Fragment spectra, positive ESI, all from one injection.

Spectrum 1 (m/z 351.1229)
m/z 67.055 / 15% (C5H7+); 79.055 / 12% (C6H7+); 81.071 / 16% (C6H9+); 91.055 / 10% (C7H7+); 93.070 / 14% (C7H9+); 105.070 / 9% (C8H9+); 119.050 / 9% (C8H7O+); 153.018 / 100% (C7H5O4+); 165.018 / 13% (C8H5O4+); 179.034 / 8% (C9H7O4+); 179.143 / 14%; 181.101 / 9% (C14H13+); 197.096 / 11% (C14H13O+); 199.112 / 34% (C14H15O+); 291.102 / 9% (C19H15O3+ loss of C2H4O2); 318.089 / 10% (C20H14O4+•); 333.112 / 97% (C21H17O4+ loss of H2O); 351.123 / 15% (C21H19O5+ (precursor))
The ion is C21H19O5+. Collision energy 27.5.

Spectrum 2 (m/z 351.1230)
m/z 68.998 / 7% (C3HO2+); 119.050 / 8% (C8H7O+); 153.018 / 99% (C7H5O4+); 165.018 / 16% (C8H5O4+); 179.034 / 7% (C9H7O4+); 181.101 / 9% (C14H13+); 183.029 / 6% (C8H7O5+); 197.096 / 10% (C14H13O+); 199.112 / 31% (C14H15O+); 221.096 / 7% (C16H13O+); 239.107 / 8% (C16H15O2+); 263.107 / 7% (C18H15O2+ loss of C3H4O3); 291.102 / 8% (C19H15O3+ loss of C2H4O2); 315.101 / 8% (C21H15O3+ loss of 2 H2O); 317.081 / 8% (C20H13O4+ loss of CH6O); 318.089 / 12% (C20H14O4+•); 333.112 / 100% (C21H17O4+ loss of H2O); 351.123 / 15% (C21H19O5+ (precursor))
The ion is C21H19O5+. Collision energy 27.5.

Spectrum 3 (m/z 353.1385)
m/z 69.071 / 8% (C5H9+); 117.070 / 4%; 145.065 / 12% (C10H9O+); 153.018 / 17% (C7H5O4+); 165.019 / 6% (C8H5O4+); 185.060 / 6% (C12H9O2+); 201.055 / 100% (C12H9O3+); 201.128 / 29% (C14H17O+); 211.076 / 4%; 227.071 / 7% (C14H11O3+); 251.071 / 7% (C16H11O3+); 255.065 / 42% (C15H11O4+ loss of C6H10O); 267.065 / 12% (C16H11O4+ loss of C5H10O); 279.065 / 20% (C17H11O4+ loss of C4H10O); 285.076 / 4%; 297.076 / 16% (C17H13O5+ loss of C4H8); 335.128 / 81% (C21H19O4+ loss of H2O); 353.139 / 25% (C21H21O5+ (precursor))
The ion is C21H21O5+. Collision energy 27.5.

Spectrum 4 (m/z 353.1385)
m/z 55.019 / 5% (C3H3O+); 68.998 / 3%; 81.034 / 4%; 92.998 / 2%; 99.008 / 2%; 133.065 / 3%; 137.023 / 4% (C7H5O3+); 141.018 / 5% (C6H5O4+); 165.018 / 100% (C8H5O4+); 167.034 / 9% (C8H7O4+); 183.029 / 30% (C8H7O5+); 189.128 / 6% (C13H17O+); 191.034 / 2%; 193.050 / 9% (C10H9O4+); 213.091 / 5% (C14H13O2+); 353.139 / 14% (C21H21O5+ (precursor))
The ion is C21H21O5+. Class: Flavonoids. Collision energy 27.5.

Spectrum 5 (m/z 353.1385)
m/z 65.039 / 14% (C5H5+); 91.055 / 23% (C7H7+); 93.034 / 10% (C6H5O+); 107.050 / 14% (C7H7O+); 131.086 / 14% (C10H11+); 135.044 / 12% (C8H7O2+); 151.039 / 19% (C8H7O3+); 159.081 / 13% (C11H11O+); 163.039 / 14% (C9H7O3+); 175.039 / 10% (C10H7O3+); 179.034 / 61% (C9H7O4+); 187.076 / 19% (C12H11O2+); 215.070 / 13% (C13H11O3+); 233.081 / 65% (C13H13O4+); 251.092 / 100% (C13H15O5+); 281.081 / 16% (C17H13O4+ loss of C4H8O); 335.127 / 10% (C21H19O4+ loss of H2O); 353.139 / 67% (C21H21O5+ (precursor))
The ion is C21H21O5+. Collision energy 27.5.

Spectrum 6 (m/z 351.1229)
m/z 202.078 / 9%; 219.081 / 7% (C16H11O+); 230.073 / 8%; 231.081 / 12% (C17H11O+); 247.076 / 11% (C17H11O2+); 248.083 / 10% (C17H12O2+•); 259.076 / 9% (C18H11O2+ loss of C3H8O3); 273.091 / 19% (C19H13O2+ loss of C2H6O3); 276.078 / 19% (C18H12O3+•); 289.086 / 9% (C19H13O3+ loss of C2H6O2); 290.094 / 14% (C19H14O3+•); 291.102 / 14% (C19H15O3+ loss of C2H4O2); 301.086 / 11% (C20H13O3+ loss of CH6O2); 304.073 / 14% (C19H12O4+•); 305.081 / 10% (C19H13O4+ loss of C2H6O); 319.097 / 100% (C20H15O4+ loss of CH4O); 320.104 / 14%; 351.123 / 38% (C21H19O5+ (precursor))
The ion is C21H19O5+. Collision energy 27.5.

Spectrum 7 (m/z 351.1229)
m/z 67.055 / 8% (C5H7+); 81.071 / 8% (C6H9+); 119.050 / 8% (C8H7O+); 153.018 / 100% (C7H5O4+); 165.018 / 10% (C8H5O4+); 179.034 / 8% (C9H7O4+); 181.101 / 9% (C14H13+); 183.029 / 7% (C8H7O5+); 197.096 / 12% (C14H13O+); 199.112 / 37% (C14H15O+); 239.107 / 11% (C16H15O2+); 287.106 / 8% (C20H15O2+ loss of CH2O2 + H2O); 291.102 / 10% (C19H15O3+ loss of C2H4O2); 315.101 / 8% (C21H15O3+ loss of 2 H2O); 317.081 / 9% (C20H13O4+ loss of CH6O); 318.089 / 13% (C20H14O4+•); 333.112 / 100% (C21H17O4+ loss of H2O); 351.122 / 18% (C21H19O5+ (precursor))
The ion is C21H19O5+. Collision energy 27.5.

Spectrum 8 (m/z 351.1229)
m/z 67.055 / 8% (C5H7+); 81.071 / 8% (C6H9+); 119.050 / 8% (C8H7O+); 153.018 / 100% (C7H5O4+); 165.018 / 10% (C8H5O4+); 179.034 / 8% (C9H7O4+); 181.101 / 9% (C14H13+); 183.029 / 7% (C8H7O5+); 197.096 / 12% (C14H13O+); 199.112 / 37% (C14H15O+); 239.107 / 11% (C16H15O2+); 287.106 / 8% (C20H15O2+ loss of CH2O2 + H2O); 291.102 / 10% (C19H15O3+ loss of C2H4O2); 315.101 / 8% (C21H15O3+ loss of 2 H2O); 317.081 / 9% (C20H13O4+ loss of CH6O); 318.089 / 13% (C20H14O4+•); 333.112 / 100% (C21H17O4+ loss of H2O); 351.122 / 18% (C21H19O5+ (precursor))
The ion is C21H19O5+. Collision energy 27.5.

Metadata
Source given for the study: Rhynchosia volubilis
Acquired on: Q Exactive
Title: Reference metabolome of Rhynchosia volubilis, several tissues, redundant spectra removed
